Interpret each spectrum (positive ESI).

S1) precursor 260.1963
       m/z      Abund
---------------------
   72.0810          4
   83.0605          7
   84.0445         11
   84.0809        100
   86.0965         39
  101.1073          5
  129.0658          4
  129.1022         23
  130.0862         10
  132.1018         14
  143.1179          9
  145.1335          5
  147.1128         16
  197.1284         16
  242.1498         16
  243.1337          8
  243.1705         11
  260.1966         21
Ion C12H26N3O3+, likely [M+H]+ of C12H25N3O3; structure open. Retention 24 s.
Chance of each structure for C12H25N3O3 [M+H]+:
- leucyllysine, CC(C)CC(N)C(=O)NC(CCCCN)C(=O)O 0.13
- isoleucyl-lysine, CCC(C)C(N)C(=O)NC(CCCCN)C(=O)O 0.04
- something else 0.83
Fragment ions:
- 72.0810 C4H10N+
- 83.0605 C4H7N2+
- 84.0445 C4H6NO+
- 84.0809 C5H10N+
- 86.0965 C5H12N+
- 101.1073 C5H13N2+
- 129.0658 C5H9N2O2+
- 129.1022 C6H13N2O+
- 130.0862 C6H12NO2+
- 132.1018 C6H14NO2+
- 143.1179 C7H15N2O+
- 145.1335 C7H17N2O+
- 147.1128 C6H15N2O2+
- 197.1284 C10H17N2O2+ (C2H9NO lost)
- 243.1705 C12H23N2O3+ (NH3 lost)
- 260.1966 C12H26N3O3+ (precursor)

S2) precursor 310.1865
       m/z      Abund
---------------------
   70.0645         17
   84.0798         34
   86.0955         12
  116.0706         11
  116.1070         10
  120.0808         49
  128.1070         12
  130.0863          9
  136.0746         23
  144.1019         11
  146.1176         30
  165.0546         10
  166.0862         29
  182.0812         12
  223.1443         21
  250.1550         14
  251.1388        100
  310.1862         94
Composition C14H24N5O3+; not identified further. Another ion of the same compound would help confirm this. Retention 31 s.
Fragment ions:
- 70.0645 C4H8N+
- 84.0798 C5H10N+
- 86.0955 C5H12N+
- 116.0706 C5H10NO2+
- 116.1070 C6H14NO+
- 120.0808 C8H10N+
- 128.1070 C7H14NO+
- 130.0863 C6H12NO2+
- 136.0746 C6H8N4+•
- 144.1019 C7H14NO2+
- 146.1176 C7H16NO2+
- 165.0546 C9H9O3+
- 166.0862 C9H12NO2+
- 182.0812 C9H12NO3+
- 223.1443 C12H19N2O2+ (C2H5N3O lost)
- 250.1550 C13H20N3O2+ (CH4N2O lost)
- 251.1388 C13H19N2O3+ (CH5N3 lost)
- 310.1862 C14H24N5O3+ (precursor)

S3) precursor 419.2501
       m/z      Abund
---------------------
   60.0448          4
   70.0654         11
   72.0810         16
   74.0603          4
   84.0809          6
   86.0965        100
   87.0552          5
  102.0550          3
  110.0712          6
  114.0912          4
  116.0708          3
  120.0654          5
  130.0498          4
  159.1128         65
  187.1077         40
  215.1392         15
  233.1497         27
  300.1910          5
Ion C18H35N4O7+, likely [M+H]+ of C18H34N4O7; structure open. Retention 79 s.
Fragment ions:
- 60.0448 C2H6NO+
- 70.0654 C4H8N+
- 72.0810 C4H10N+
- 74.0603 C3H8NO+
- 84.0809 C5H10N+
- 86.0965 C5H12N+
- 87.0552 C3H7N2O+
- 110.0712 C5H8N3+
- 114.0912 C6H12NO+
- 120.0654 C4H10NO3+
- 159.1128 C7H15N2O2+
- 187.1077 C8H15N2O3+
- 215.1392 C10H19N2O3+
- 233.1497 C10H21N2O4+
- 300.1910 C14H26N3O4+

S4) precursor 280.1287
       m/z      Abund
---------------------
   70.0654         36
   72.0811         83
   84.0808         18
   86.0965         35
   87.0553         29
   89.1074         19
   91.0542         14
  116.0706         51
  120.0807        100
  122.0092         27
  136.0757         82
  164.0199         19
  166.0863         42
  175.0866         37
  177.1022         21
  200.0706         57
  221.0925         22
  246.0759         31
[M+H]+ of C13H17N3O4: asparaginyl-phenylalanine, NC(=O)CC(N)C(=O)NC(Cc1ccccc1)C(=O)O, or an isomer much like it. Likely class: Carboxylic acids and derivatives. Retention 46 s.
Chance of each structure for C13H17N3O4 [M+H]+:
- asparaginyl-phenylalanine, NC(=O)CC(N)C(=O)NC(Cc1ccccc1)C(=O)O 0.92
- something else 0.08
Fragment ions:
- 70.0654 C4H8N+
- 72.0811 C4H10N+
- 84.0808 C5H10N+
- 86.0965 C5H12N+
- 87.0553 C3H7N2O+
- 89.1074 C4H13N2+
- 91.0542 C7H7+
- 116.0706 C5H10NO2+
- 120.0807 C8H10N+
- 136.0757 C8H10NO+
- 166.0863 C9H12NO2+
- 175.0866 C10H11N2O+
- 177.1022 C10H13N2O+
- 200.0706 C12H10NO2+ (CH8N2O2 lost)
- 221.0925 C11H13N2O3+ (C2H5NO lost)

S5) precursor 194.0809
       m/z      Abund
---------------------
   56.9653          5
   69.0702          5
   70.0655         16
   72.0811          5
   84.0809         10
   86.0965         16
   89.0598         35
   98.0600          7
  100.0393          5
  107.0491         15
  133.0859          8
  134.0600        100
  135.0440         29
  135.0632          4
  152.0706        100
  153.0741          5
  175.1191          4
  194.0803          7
Ion C10H12NO3+, likely [M+H]+ of C10H11NO3; structure open. Retention 72 s.
Chance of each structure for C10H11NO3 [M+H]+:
- N-[2-(4-Hydroxyphenyl)-2-oxoethyl]acetamide, CC(=O)NCC(=O)c1ccc(O)cc1 0.10
- something else 0.90
Fragment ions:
- 69.0702 C5H9+
- 70.0655 C4H8N+
- 89.0598 C4H9O2+
- 98.0600 C5H8NO+ (C5H4O2 lost)
- 100.0393 C4H6NO2+ (C6H6O lost)
- 107.0491 C7H7O+ (C3H5NO2 lost)
- 134.0600 C8H8NO+ (C2H4O2 lost)
- 135.0440 C8H7O2+ (C2H5NO lost)
- 152.0706 C8H10NO2+ (C2H2O lost)
- 194.0803 C10H12NO3+ (precursor)

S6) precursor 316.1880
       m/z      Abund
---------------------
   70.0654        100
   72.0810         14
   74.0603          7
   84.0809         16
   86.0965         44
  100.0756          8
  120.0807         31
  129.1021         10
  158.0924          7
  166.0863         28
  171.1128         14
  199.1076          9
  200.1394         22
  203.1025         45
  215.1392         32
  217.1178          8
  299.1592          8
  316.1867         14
Ion C14H26N3O5+, likely [M+H]+ of C14H25N3O5; structure open. Likely class: Polypeptides. Retention 31 s.
Fragment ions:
- 70.0654 C4H8N+
- 72.0810 C4H10N+
- 74.0603 C3H8NO+
- 84.0809 C5H10N+
- 86.0965 C5H12N+
- 100.0756 C5H10NO+
- 120.0807 C8H10N+
- 129.1021 C6H13N2O+
- 158.0924 C6H12N3O2+
- 166.0863 C9H12NO2+
- 171.1128 C8H15N2O2+
- 199.1076 C9H15N2O3+
- 200.1394 C9H18N3O2+
- 203.1025 C8H15N2O4+
- 215.1392 C10H19N2O3+
- 217.1178 C9H17N2O4+ (C5H9NO lost)
- 299.1592 C14H23N2O5+ (NH3 lost)
- 316.1867 C14H26N3O5+ (precursor)

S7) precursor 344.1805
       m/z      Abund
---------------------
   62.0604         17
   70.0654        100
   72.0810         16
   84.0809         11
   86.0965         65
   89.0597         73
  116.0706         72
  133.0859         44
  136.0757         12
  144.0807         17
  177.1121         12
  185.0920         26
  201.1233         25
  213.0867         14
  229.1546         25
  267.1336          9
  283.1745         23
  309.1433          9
Ion C15H26N3O6+, likely [M+H]+ of C15H25N3O6; structure open. Retention 76 s.
Fragment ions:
- 62.0604 C2H8NO+
- 70.0654 C4H8N+
- 72.0810 C4H10N+
- 84.0809 C5H10N+
- 86.0965 C5H12N+
- 89.0597 C4H9O2+
- 116.0706 C5H10NO2+
- 133.0859 C6H13O3+
- 136.0757 C8H10NO+
- 144.0807 C10H10N+
- 177.1121 C8H17O4+
- 185.0920 C8H13N2O3+
- 201.1233 C9H17N2O3+
- 213.0867 C9H13N2O4+
- 229.1546 C11H21N2O3+
- 267.1336 C13H19N2O4+ (C2H7NO2 lost)
- 309.1433 C15H21N2O5+ (H2O + NH3 lost)

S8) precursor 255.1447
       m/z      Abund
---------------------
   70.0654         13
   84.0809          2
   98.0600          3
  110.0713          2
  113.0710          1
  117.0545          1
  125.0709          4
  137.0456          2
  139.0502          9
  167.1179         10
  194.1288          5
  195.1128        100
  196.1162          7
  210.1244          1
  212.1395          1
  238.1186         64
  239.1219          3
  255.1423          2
Ion C11H19N4O3+, likely [M+H]+ of C11H18N4O3; structure open. Retention 26 s.
Chance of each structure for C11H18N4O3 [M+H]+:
- NC(=O)NCCCC1NC(=O)C2CCCN2C1=O (in silico) 0.20
- something else 0.80
Fragment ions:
- 70.0654 C4H8N+
- 125.0709 C6H9N2O+
- 139.0502 C6H7N2O2+
- 167.1179 C9H15N2O+ (C2H4N2O2 lost)
- 194.1288 C10H16N3O+ (CH3NO2 lost)
- 195.1128 C10H15N2O2+ (CH4N2O lost)
- 238.1186 C11H16N3O3+ (NH3 lost)
- 255.1423 C11H19N4O3+ (precursor)

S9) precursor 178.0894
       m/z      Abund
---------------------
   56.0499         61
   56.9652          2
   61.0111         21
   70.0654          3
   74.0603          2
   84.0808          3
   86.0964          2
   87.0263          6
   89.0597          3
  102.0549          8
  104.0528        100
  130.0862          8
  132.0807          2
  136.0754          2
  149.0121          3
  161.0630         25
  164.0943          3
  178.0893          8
Putatively Methionine ethyl ester (C7H15NO2S, [M+H]+): CCOC(=O)C(N)CCSC. Retention 52 s.
Fragment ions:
- 56.0499 C3H6N+
- 61.0111 C2H5S+
- 87.0263 C4H7S+ (C3H9NO2 lost)
- 102.0549 C4H8NO2+ (piece *C(N)C(=O)OCC)
- 104.0528 C4H10NS+ (piece *C(N)CCSC)
- 130.0862 C6H12NO2+ (CH4S lost)
- 161.0630 C7H13O2S+ (NH3 lost)
- 178.0893 C7H16NO2S+ (precursor)

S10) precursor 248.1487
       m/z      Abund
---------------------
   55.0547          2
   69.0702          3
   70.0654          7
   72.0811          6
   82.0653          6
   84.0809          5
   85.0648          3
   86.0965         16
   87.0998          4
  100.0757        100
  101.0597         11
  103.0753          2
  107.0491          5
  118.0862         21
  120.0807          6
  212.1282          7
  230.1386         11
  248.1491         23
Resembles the [M+H]+ spectrum of Hopantenic acid (CC(C)(CO)C(O)C(=O)NCCCC(=O)O, m/z 234.1336); the precursor differs by +CH2. Likely C11H21NO5, observed as [M+H]+. The scaffold is a hypothesis. Retention 84 s.
Fragment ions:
- 69.0702 C5H9+
- 85.0648 C5H9O+
- 100.0757 C5H10NO+
- 101.0597 C5H9O2+
- 103.0753 C5H11O2+
- 118.0862 C5H12NO2+
- 212.1282 C11H18NO3+ (2 H2O lost)
- 230.1386 C11H20NO4+ (H2O lost)
- 248.1491 C11H22NO5+ (precursor)

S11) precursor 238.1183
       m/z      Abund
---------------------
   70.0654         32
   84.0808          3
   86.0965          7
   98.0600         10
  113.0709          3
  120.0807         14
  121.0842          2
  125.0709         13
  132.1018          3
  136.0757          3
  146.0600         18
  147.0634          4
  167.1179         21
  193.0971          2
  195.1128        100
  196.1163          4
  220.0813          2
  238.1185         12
Composition C11H16N3O3+; not identified further. Retention 24 s.
Fragment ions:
- 70.0654 C4H8N+
- 86.0965 C5H12N+
- 98.0600 C5H8NO+
- 120.0807 C8H10N+
- 125.0709 C6H9N2O+
- 146.0600 C9H8NO+ (C2H8N2O2 lost)
- 167.1179 C9H15N2O+ (C2HNO2 lost)
- 195.1128 C10H15N2O2+ (HNCO lost)
- 238.1185 C11H16N3O3+ (precursor)

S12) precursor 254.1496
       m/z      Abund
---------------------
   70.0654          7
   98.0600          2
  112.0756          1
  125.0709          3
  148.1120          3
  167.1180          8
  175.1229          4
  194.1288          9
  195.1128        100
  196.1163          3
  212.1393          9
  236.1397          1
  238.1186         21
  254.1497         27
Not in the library, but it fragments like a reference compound (CN(CCc1c[nH]cn1)C(CCC(=O)O)C(=O)O) offset by -1.9793 = +CH2 -O. That gives C12H19N3O3 ([M+H]+). The link is tentative. Retention 32 s.
Fragment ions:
- 70.0654 C4H8N+
- 112.0756 C6H10NO+
- 125.0709 C6H9N2O+
- 194.1288 C10H16N3O+ (C2H4O2 lost)
- 195.1128 C10H15N2O2+ (C2H5NO lost)
- 212.1393 C10H18N3O2+ (C2H2O lost)
- 236.1397 C12H18N3O2+ (H2O lost)
- 238.1186 C11H16N3O3+ (CH4 lost)
- 254.1497 C12H20N3O3+ (precursor)

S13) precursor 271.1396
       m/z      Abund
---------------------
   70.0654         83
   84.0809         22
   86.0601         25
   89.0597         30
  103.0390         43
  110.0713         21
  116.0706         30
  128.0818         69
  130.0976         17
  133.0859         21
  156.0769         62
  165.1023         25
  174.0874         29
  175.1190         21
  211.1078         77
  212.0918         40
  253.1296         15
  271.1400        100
Ion C11H19N4O4+, likely [M+H]+ of C11H18N4O4; structure open. Likely class: Carboxylic acids and derivatives. Retention 32 s.
Chance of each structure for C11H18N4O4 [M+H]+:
- N=C(N)NCCCC(=O)C(=O)N1CCCC1C(=O)O (in silico) 0.19
- something else 0.81
Fragment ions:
- 70.0654 C4H8N+
- 84.0809 C5H10N+
- 86.0601 C4H8NO+
- 89.0597 C4H9O2+
- 103.0390 C4H7O3+
- 110.0713 C5H8N3+
- 116.0706 C5H10NO2+
- 128.0818 C5H10N3O+
- 130.0976 C5H12N3O+
- 133.0859 C6H13O3+
- 156.0769 C6H10N3O2+
- 165.1023 C9H13N2O+
- 174.0874 C6H12N3O3+ (C5H7NO lost)
- 175.1190 C6H15N4O2+ (C5H4O2 lost)
- 211.1078 C10H15N2O3+ (CH4N2O lost)
- 212.0918 C10H14NO4+ (CH5N3 lost)
- 253.1296 C11H17N4O3+ (H2O lost)
- 271.1400 C11H19N4O4+ (precursor)

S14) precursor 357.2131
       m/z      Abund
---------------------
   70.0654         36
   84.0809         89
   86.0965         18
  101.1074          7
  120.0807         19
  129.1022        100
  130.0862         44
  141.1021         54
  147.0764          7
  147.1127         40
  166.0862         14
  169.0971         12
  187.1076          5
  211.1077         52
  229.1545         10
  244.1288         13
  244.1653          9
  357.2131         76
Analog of alanylprolyllysine (CC(N)C(=O)N1CCCC1C(=O)NC(CCCCN)C(=O)O); mass difference +42.0106, +C2H2O. Formula C16H28N4O5, [M+H]+. The link is tentative. Retention 30 s.
Fragment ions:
- 70.0654 C4H8N+
- 84.0809 C5H10N+
- 101.1074 C5H13N2+
- 129.1022 C6H13N2O+
- 130.0862 C6H12NO2+
- 141.1021 C7H13N2O+
- 147.1127 C6H15N2O2+
- 169.0971 C8H13N2O2+
- 187.1076 C8H15N2O3+
- 211.1077 C10H15N2O3+
- 244.1653 C11H22N3O3+
- 357.2131 C16H29N4O5+ (precursor)

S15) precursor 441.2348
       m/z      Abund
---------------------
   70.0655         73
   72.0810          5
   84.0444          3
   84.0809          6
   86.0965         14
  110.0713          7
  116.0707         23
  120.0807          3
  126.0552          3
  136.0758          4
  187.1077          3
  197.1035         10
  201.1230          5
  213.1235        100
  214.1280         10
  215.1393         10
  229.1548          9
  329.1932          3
Ion C20H33N4O7+, likely [M+H]+ of C20H32N4O7; structure open. Retention 61 s.
Fragment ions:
- 70.0655 C4H8N+
- 72.0810 C4H10N+
- 84.0809 C5H10N+
- 86.0965 C5H12N+
- 110.0713 C5H8N3+
- 116.0707 C5H10NO2+
- 136.0758 C8H10NO+
- 197.1035 C8H13N4O2+
- 201.1230 C9H17N2O3+
- 213.1235 C10H17N2O3+
- 215.1393 C10H19N2O3+
- 229.1548 C11H21N2O3+

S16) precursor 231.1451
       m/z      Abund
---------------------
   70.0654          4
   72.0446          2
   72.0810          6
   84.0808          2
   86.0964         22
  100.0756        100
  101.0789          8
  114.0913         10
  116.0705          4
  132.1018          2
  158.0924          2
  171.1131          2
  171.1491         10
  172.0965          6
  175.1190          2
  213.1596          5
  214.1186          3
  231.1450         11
Ion C9H19N4O3+, likely [M+H]+ of C9H18N4O3; structure open. Retention 23 s.
Fragment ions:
- 70.0654 C4H8N+
- 72.0810 C4H10N+
- 86.0964 C5H12N+
- 100.0756 C5H10NO+
- 114.0913 C6H12NO+
- 116.0705 C5H10NO2+
- 172.0965 C8H14NO3+ (CH5N3 lost)
- 231.1450 C9H19N4O3+ (precursor)

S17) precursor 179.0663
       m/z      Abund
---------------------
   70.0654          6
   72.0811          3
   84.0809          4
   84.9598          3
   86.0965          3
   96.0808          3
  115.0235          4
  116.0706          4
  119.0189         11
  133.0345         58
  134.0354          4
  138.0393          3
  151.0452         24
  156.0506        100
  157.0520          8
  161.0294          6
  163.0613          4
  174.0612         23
Unknown. Retention 20 s.

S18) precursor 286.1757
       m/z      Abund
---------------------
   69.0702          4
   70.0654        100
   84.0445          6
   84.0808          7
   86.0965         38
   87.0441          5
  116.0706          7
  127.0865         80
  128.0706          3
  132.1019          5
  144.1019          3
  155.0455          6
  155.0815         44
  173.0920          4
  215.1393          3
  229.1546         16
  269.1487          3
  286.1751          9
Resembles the [M+H]+ spectrum of diprotin A (CCC(C)C(N)C(=O)N1CCCC1C(=O)NC(C(=O)O)C(C)CC, m/z 342.2387); the precursor differs by -C4H8. That gives C13H23N3O4 ([M+H]+). The formula is firmer than the structure. Retention 56 s.
Fragment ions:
- 70.0654 C4H8N+
- 84.0445 C4H6NO+
- 84.0808 C5H10N+
- 86.0965 C5H12N+
- 116.0706 C5H10NO2+
- 127.0865 C6H11N2O+
- 132.1019 C6H14NO2+
- 155.0815 C7H11N2O2+
- 173.0920 C7H13N2O3+
- 229.1546 C11H21N2O3+ (C2H3NO lost)
- 286.1751 C13H24N3O4+ (precursor)

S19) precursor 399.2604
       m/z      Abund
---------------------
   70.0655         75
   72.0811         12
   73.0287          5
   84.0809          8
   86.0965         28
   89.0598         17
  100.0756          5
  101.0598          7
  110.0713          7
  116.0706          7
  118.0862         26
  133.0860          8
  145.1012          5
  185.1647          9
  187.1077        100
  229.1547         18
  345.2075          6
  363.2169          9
Ion C19H35N4O5+, likely [M+H]+ of C19H34N4O5; structure open. Likely class: Polypeptides. Retention 69 s.
Chance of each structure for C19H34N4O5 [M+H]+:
- CC(C)CC(N)C(=O)NC(C(=O)N1CCCC1C(=O)NC(C)C(=O)O)C(C)C (in silico) 0.06
- CCC(C)C(N)C(=O)NC(C(=O)N1CCCC1C(=O)NC(C)C(=O)O)C(C)C (in silico) 0.04
- CCC(C)C(NC(=O)C(N)C(C)C)C(=O)N1CCCC1C(=O)NC(C)C(=O)O (in silico) 0.04
- something else 0.86
Fragment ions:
- 70.0655 C4H8N+
- 72.0811 C4H10N+
- 73.0287 C3H5O2+
- 84.0809 C5H10N+
- 86.0965 C5H12N+
- 100.0756 C5H10NO+
- 101.0598 C5H9O2+
- 110.0713 C5H8N3+
- 116.0706 C5H10NO2+
- 118.0862 C5H12NO2+
- 145.1012 C11H13+
- 185.1647 C10H21N2O+
- 187.1077 C8H15N2O3+
- 229.1547 C11H21N2O3+

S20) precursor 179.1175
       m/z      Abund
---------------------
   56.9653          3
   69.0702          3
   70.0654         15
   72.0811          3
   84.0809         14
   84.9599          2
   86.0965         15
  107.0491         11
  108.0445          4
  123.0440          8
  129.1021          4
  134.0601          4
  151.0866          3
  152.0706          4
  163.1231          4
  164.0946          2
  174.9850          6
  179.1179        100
Composition C10H15N2O+; not identified further. Retention 45 s.
Fragment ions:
- 69.0702 C5H9+
- 70.0654 C4H8N+
- 72.0811 C4H10N+
- 84.0809 C5H10N+ (C5H5NO lost)
- 86.0965 C5H12N+ (C5H3NO lost)
- 107.0491 C7H7O+ (C3H8N2 lost)
- 108.0445 C6H6NO+ (C4H9N lost)
- 129.1021 C6H13N2O+ (C4H2 lost)
- 134.0601 C8H8NO+ (C2H7N lost)
- 151.0866 C8H11N2O+ (C2H4 lost)
- 164.0946 C9H12N2O+•
- 179.1179 C10H15N2O+ (precursor)

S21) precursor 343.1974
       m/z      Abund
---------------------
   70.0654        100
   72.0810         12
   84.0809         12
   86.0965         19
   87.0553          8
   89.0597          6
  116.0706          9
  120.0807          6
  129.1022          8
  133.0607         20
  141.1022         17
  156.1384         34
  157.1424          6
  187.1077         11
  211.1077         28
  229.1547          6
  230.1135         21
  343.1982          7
Ion C15H27N4O5+, likely [M+H]+ of C15H26N4O5; structure open. Retention 34 s.
Fragment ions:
- 70.0654 C4H8N+
- 72.0810 C4H10N+
- 84.0809 C5H10N+
- 86.0965 C5H12N+
- 87.0553 C3H7N2O+
- 89.0597 C4H9O2+
- 116.0706 C5H10NO2+
- 120.0807 C8H10N+
- 129.1022 C6H13N2O+
- 133.0607 C4H9N2O3+
- 141.1022 C7H13N2O+
- 156.1384 C9H18NO+
- 187.1077 C8H15N2O3+
- 211.1077 C10H15N2O3+
- 229.1547 C11H21N2O3+
- 230.1135 C9H16N3O4+
- 343.1982 C15H27N4O5+ (precursor)

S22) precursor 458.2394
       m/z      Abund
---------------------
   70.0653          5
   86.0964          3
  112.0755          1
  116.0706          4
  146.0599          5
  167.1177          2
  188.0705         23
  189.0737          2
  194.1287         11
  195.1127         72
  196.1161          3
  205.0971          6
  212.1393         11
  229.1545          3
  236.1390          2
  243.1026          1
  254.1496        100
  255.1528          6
Ion C23H32N5O5+, likely [M+H]+ of C23H31N5O5; structure open. Likely class: Carboxylic acids and derivatives. Retention 40 s.
Fragment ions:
- 70.0653 C4H8N+
- 146.0599 C9H8NO+
- 188.0705 C11H10NO2+
- 194.1287 C10H16N3O+
- 195.1127 C10H15N2O2+
- 205.0971 C11H13N2O2+
- 212.1393 C10H18N3O2+
- 254.1496 C12H20N3O3+

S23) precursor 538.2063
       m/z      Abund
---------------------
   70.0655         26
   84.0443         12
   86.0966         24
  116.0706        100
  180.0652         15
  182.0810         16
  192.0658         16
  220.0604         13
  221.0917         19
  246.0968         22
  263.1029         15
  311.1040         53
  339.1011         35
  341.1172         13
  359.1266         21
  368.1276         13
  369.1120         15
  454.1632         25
Ion C21H36N3O11S+, likely [M+H]+ of C21H35N3O11S; structure open. Retention 58 s.
Chance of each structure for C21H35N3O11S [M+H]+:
- CSCCC(NC(=O)C(CCC(=O)O)NCC(=O)C(O)C(O)C(O)CO)C(=O)N1CCCC1C(=O)O (in silico) 0.21
- something else 0.79
Fragment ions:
- 70.0655 C4H8N+
- 84.0443 C4H6NO+
- 86.0966 C5H12N+
- 116.0706 C5H10NO2+
- 180.0652 C9H10NO3+
- 182.0810 C9H12NO3+
- 192.0658 C10H10NO3+
- 220.0604 C11H10NO4+
- 221.0917 C11H13N2O3+
- 246.0968 C10H16NO6+
- 263.1029 C13H15N2O4+
- 341.1172 C15H21N2O5S+
- 359.1266 C15H23N2O6S+
- 368.1276 C18H24O6S+•
- 454.1632 C20H28N3O7S+ (CH8O4 lost)

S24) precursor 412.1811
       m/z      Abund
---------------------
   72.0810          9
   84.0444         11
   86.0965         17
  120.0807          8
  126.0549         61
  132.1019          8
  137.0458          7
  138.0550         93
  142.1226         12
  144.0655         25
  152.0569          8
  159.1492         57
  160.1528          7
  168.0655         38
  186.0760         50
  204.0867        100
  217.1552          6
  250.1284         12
Ion C16H30NO11+, likely [M+H]+ of C16H29NO11; structure open. Likely class: Organooxygen compounds. Retention 25 s.
Chance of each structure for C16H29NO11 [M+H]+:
- CCOC1OC(CO)C(O)C(OC2OC(CO)C(O)C(O)C2O)C1NC(C)=O (in silico) 0.19
- something else 0.81
Fragment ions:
- 72.0810 C4H10N+
- 84.0444 C4H6NO+
- 86.0965 C5H12N+
- 120.0807 C8H10N+
- 126.0549 C6H8NO2+
- 132.1019 C6H14NO2+
- 138.0550 C7H8NO2+
- 142.1226 C8H16NO+
- 144.0655 C6H10NO3+
- 168.0655 C8H10NO3+
- 186.0760 C8H12NO4+
- 204.0867 C8H14NO5+
- 250.1284 C10H20NO6+

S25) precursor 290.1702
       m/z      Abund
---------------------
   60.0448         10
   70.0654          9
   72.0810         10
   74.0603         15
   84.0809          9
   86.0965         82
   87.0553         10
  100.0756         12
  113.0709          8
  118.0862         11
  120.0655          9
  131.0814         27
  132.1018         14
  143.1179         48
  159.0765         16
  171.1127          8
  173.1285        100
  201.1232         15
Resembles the [M+H]+ spectrum of Ser-Ile (CCC(C)C(NC(=O)C(N)CO)C(=O)O, m/z 219.1339); the precursor differs by +C3H5NO. Ion C12H24N3O5+, neutral C12H23N3O5. The scaffold is a hypothesis. Retention 29 s.
Fragment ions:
- 60.0448 C2H6NO+
- 70.0654 C4H8N+
- 72.0810 C4H10N+
- 74.0603 C3H8NO+
- 84.0809 C5H10N+
- 86.0965 C5H12N+
- 87.0553 C3H7N2O+
- 100.0756 C5H10NO+
- 118.0862 C5H12NO2+
- 120.0655 C4H10NO3+
- 131.0814 C5H11N2O2+
- 132.1018 C6H14NO2+
- 143.1179 C7H15N2O+
- 159.0765 C6H11N2O3+
- 171.1127 C8H15N2O2+
- 173.1285 C8H17N2O2+
- 201.1232 C9H17N2O3+ (C3H7NO2 lost)

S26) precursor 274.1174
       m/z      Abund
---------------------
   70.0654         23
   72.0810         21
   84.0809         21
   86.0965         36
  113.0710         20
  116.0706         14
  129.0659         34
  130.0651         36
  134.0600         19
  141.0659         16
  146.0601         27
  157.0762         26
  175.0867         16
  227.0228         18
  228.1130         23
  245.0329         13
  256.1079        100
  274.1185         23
Ion C14H16N3O3+, likely [M+H]+ of C14H15N3O3; structure open. Retention 85 s.
Chance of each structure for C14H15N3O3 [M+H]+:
- CC1NC(=O)C2CC3(O)c4ccccc4NC3N2C1=O 0.32
- something else 0.68
Fragment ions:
- 70.0654 C4H8N+
- 72.0810 C4H10N+
- 84.0809 C5H10N+
- 113.0710 C5H9N2O+
- 116.0706 C5H10NO2+
- 129.0659 C5H9N2O2+
- 130.0651 C9H8N+
- 134.0600 C8H8NO+
- 141.0659 C6H9N2O2+
- 146.0601 C9H8NO+
- 157.0762 C10H9N2+
- 175.0867 C10H11N2O+ (C4H5NO2 lost)
- 228.1130 C13H14N3O+ (CH2O2 lost)
- 256.1079 C14H14N3O2+ (H2O lost)
- 274.1185 C14H16N3O3+ (precursor)

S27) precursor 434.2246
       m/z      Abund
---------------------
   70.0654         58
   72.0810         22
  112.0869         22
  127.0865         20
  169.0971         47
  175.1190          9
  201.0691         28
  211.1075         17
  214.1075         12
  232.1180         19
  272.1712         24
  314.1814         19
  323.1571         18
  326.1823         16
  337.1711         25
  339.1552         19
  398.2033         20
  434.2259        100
Ion C17H32N5O8+, likely [M+H]+ of C17H31N5O8; structure open. Likely class: Carboxylic acids and derivatives. Retention 17 s.
Fragment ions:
- 70.0654 C4H8N+
- 72.0810 C4H10N+
- 112.0869 C5H10N3+
- 127.0865 C6H11N2O+
- 169.0971 C8H13N2O2+
- 175.1190 C6H15N4O2+
- 211.1075 C10H15N2O3+
- 214.1075 C10H16NO4+
- 232.1180 C10H18NO5+
- 272.1712 C11H22N5O3+
- 323.1571 C11H23N4O7+
- 337.1711 C12H25N4O7+ (C5H7NO lost)
- 339.1552 C16H23N2O6+ (CH9N3O2 lost)
- 398.2033 C17H28N5O6+ (2 H2O lost)
- 434.2259 C17H32N5O8+ (precursor)

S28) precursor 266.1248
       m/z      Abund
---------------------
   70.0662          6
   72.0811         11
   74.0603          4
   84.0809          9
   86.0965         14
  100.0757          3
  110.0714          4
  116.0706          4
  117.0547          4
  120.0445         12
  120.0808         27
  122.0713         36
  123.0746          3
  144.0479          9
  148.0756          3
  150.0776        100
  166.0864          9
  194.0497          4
Ion C11H16N5O3+, likely [M+H]+ of C11H15N5O3; structure open. Likely class: Purine nucleosides. Retention 32 s.
Fragment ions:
- 72.0811 C4H10N+
- 74.0603 C3H8NO+
- 84.0809 C5H10N+
- 86.0965 C5H12N+
- 117.0547 C5H9O3+
- 120.0445 C7H6NO+
- 120.0808 C8H10N+
- 122.0713 C6H8N3+
- 150.0776 C6H8N5+
- 166.0864 C9H12NO2+

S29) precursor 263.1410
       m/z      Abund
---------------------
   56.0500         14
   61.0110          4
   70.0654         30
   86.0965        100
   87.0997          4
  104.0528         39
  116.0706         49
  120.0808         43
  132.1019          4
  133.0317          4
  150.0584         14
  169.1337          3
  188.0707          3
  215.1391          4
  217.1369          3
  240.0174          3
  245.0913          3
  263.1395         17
Composition C11H23N2O3S+; not identified further. Likely class: Carboxylic acids and derivatives. Retention 60 s.
Fragment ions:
- 56.0500 C3H6N+
- 61.0110 C2H5S+
- 70.0654 C4H8N+
- 86.0965 C5H12N+
- 104.0528 C4H10NS+
- 116.0706 C5H10NO2+
- 120.0808 C8H10N+
- 132.1019 C6H14NO2+
- 150.0584 C5H12NO2S+
- 263.1395 C11H23N2O3S+ (precursor)

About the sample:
Source: Homo sapiens
Acquired on: Q Exactive
Study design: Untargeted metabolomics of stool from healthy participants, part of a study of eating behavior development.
Extract: ethanol-water (9:1)
Clinical group: healthy
Material: stool
Method: C18 RP-UHPLC, Q Exactive, positive mode
Dataset: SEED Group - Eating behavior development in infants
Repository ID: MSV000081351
